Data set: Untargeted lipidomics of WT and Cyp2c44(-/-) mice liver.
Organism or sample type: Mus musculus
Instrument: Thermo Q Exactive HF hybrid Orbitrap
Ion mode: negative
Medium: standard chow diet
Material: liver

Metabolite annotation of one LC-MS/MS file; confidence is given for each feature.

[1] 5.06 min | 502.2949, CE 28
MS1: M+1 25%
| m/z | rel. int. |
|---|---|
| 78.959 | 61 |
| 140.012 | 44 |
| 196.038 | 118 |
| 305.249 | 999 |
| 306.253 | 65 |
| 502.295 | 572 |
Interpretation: Fragments are those of a lysophosphatidylethanolamine. Mass fits LPE 20:3, C25H46NO7P, as [M-H]-. Double-bond position and branching are not determined.
Peak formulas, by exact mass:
  502.295 C25H45NO7P- precursor
  305.249 C20H33O2-
  196.038 C5H11NO5P-
  140.012 C2H7NO4P-
  78.959 O3P-

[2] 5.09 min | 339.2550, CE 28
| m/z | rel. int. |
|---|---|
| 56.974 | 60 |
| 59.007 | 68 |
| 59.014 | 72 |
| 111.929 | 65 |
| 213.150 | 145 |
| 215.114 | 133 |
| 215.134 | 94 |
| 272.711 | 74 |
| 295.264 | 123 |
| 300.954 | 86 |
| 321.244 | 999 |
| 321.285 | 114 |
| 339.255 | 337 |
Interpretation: The ion is C20H35O4-.
Peak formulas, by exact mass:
  339.255 C20H35O4- precursor
  321.244 C20H33O3- (loss of H2O)
  295.264 C19H35O2- (loss of CO2)
  213.150 C12H21O3-
  59.014 C2H3O2-

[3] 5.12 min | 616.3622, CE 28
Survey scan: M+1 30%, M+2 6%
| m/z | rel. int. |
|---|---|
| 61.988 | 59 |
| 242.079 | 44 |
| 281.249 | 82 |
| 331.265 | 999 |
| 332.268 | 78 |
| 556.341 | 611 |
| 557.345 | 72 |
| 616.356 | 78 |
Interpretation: Fragments are those of a lysophosphatidylcholine. Mass fits LPC 22:4, C30H54NO7P, as [M+HCOO]-. Double-bond position and branching are not determined.
Peak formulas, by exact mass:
  616.356 C31H55NO9P- precursor
  556.341 C29H51NO7P- (loss of C2H4O2)
  331.265 C22H35O2-
  281.249 C18H33O2-
  242.079 C7H17NO6P-
